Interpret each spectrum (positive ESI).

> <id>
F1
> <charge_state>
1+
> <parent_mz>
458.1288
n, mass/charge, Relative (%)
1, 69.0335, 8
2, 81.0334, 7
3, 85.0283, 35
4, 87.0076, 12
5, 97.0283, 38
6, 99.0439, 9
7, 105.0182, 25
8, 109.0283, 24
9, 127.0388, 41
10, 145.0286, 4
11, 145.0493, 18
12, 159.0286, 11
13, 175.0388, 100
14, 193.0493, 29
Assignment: Likely formula C19H20O12 ([M+NH4]+, ion C19H24NO12+). It comes off at 6.0 min.

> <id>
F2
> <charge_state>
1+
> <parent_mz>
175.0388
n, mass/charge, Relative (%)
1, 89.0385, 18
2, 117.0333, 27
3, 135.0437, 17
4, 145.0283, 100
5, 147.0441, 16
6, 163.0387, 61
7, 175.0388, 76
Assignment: Composition C10H7O3+; not identified further. Class: Cinnamic acids and derivatives. Co-elutes with F1, which gives this ion as a fragment: possibly formed in the source. It comes off at 6.1 min.

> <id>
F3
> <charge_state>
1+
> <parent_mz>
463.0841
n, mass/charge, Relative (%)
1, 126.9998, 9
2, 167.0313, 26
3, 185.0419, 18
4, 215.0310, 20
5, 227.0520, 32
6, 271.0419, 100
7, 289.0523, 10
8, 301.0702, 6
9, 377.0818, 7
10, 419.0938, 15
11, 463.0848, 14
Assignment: Likely formula C19H20O12 ([M+Na]+, ion C19H20NaO12+). Another ion of the same compound would help confirm this. It comes off at 6.1 min.

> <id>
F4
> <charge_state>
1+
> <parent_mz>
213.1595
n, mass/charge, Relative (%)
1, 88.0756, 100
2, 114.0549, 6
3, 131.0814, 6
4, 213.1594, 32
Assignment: Likely formula C11H20N2O2 ([M+H]+, ion C11H21N2O2+). Class: Oxazinanes. It comes off at 6.1 min.
Candidates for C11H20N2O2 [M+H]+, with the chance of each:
- N-cyclohexylmorpholine-4-carboxamide, O=C(NC1CCCCC1)N1CCOCC1 (0.43)
- none of these (0.57)

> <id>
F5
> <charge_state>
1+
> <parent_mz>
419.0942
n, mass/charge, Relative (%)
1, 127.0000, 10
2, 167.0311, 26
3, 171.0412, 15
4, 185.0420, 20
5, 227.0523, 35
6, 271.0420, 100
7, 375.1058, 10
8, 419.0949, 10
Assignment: Peaks explained: 271.0420 C9H12NaO8+, 227.0523 C8H12NaO6+. Likely formula C18H20O10 ([M+Na]+, ion C18H20NaO10+). It comes off at 6.1 min.
Candidates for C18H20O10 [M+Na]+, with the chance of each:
- O=C(O)CC(=O)OCC1OC(OC(=O)C=Cc2ccccc2)C(O)C(O)C1O (in silico) (0.20)
- none of these (0.80)

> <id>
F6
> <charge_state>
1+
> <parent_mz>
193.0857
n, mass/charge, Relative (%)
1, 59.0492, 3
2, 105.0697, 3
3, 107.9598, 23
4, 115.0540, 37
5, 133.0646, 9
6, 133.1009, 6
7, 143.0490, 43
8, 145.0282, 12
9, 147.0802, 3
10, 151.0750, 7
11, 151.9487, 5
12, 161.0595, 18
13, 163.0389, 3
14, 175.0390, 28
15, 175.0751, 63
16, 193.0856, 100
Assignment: Fragments: 175.0751 C11H11O2+, 161.0595 C10H9O2+, 145.0282 C9H5O2+, 143.0490 C10H7O+, 133.0646 C9H9O+, 115.0540 C9H7+. Composition C11H13O3+; not identified further. Class: Cinnamic acids and derivatives. It comes off at 6.3 min.

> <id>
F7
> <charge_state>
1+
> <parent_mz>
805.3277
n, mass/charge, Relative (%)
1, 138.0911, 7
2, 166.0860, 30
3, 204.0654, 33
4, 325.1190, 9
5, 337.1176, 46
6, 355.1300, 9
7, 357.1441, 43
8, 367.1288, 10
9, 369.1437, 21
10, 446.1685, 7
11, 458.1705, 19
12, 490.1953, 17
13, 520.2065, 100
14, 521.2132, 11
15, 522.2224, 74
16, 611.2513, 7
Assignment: Likely formula C41H48N4O13 ([M+H]+, ion C41H49N4O13+). Class: Tetrapyrroles and derivatives. It comes off at 6.3 min.

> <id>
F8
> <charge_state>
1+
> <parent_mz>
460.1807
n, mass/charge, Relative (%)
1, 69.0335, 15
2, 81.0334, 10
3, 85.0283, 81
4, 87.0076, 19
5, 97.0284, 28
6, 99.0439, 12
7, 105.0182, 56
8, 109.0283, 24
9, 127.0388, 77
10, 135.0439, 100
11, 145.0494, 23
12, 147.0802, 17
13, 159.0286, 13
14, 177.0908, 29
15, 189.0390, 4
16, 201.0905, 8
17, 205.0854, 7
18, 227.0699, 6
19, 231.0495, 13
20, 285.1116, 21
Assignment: Peaks explained: 177.0908 C11H13O2+, 127.0388 C6H7O3+, 109.0283 C6H5O2+, 105.0182 C3H5O4+, 97.0284 C5H5O2+, 85.0283 C4H5O2+. Level 3: related to the [M+NH4]+ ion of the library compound, Cc1cc(OC2OC(COC(=O)CC(=O)O)C(O)C(O)C2O)c(C(C)C)cc1O, with +CO (+27.9949 Da). That gives C20H26O11 ([M+NH4]+). The formula is firmer than the structure. It comes off at 6.4 min.

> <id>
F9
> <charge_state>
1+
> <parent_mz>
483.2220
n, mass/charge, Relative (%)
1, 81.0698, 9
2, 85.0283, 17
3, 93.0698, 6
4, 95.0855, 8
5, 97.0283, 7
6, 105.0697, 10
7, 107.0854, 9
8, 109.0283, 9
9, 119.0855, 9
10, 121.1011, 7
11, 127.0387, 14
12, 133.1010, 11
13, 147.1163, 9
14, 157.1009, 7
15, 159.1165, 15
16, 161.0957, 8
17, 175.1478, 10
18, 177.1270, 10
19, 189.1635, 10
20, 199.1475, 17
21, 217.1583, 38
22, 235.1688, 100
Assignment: Peaks explained: 235.1688 C15H23O2+, 217.1583 C15H21O+, 199.1475 C15H19+. Composition C24H35O10+; not identified further. Class: Prenol lipids. It comes off at 6.5 min.

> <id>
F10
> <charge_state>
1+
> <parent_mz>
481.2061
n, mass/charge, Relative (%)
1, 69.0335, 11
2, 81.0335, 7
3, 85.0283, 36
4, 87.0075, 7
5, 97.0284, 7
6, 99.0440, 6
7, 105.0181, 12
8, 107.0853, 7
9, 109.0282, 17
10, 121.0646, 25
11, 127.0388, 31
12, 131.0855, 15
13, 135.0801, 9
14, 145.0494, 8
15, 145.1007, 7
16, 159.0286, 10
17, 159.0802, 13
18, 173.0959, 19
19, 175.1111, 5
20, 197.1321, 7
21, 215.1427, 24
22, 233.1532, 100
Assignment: Composition C24H33O10+; not identified further. Class: Prenol lipids. It comes off at 6.6 min.

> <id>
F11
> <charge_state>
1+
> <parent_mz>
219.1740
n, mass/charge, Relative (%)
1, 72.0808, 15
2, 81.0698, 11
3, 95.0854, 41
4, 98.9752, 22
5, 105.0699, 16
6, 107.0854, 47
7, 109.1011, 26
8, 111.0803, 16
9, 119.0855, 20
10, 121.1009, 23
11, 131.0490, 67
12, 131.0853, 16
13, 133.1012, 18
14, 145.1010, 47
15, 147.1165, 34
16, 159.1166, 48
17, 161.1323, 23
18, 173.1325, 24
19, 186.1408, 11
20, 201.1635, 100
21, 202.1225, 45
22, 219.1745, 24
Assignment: Composition C15H23O+; not identified further. It comes off at 6.7 min.

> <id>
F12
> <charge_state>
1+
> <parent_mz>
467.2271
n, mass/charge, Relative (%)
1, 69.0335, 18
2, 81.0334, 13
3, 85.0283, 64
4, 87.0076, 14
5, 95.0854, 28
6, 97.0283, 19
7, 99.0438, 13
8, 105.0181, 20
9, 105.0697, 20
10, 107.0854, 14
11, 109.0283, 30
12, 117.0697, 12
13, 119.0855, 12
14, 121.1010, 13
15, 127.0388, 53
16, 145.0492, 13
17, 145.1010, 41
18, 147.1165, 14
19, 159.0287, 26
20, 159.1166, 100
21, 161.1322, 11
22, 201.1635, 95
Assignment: Composition C24H35O9+; not identified further. Class: Prenol lipids. It comes off at 7.2 min.

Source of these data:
Sample origin: Nicotiana benthamiana
Instrument: Q Exactive
Genotype: transient expression of PmSPS1 and CYP719A26
Project: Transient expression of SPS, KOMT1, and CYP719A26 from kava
Tags: PmCYP719A26, kava
Accession: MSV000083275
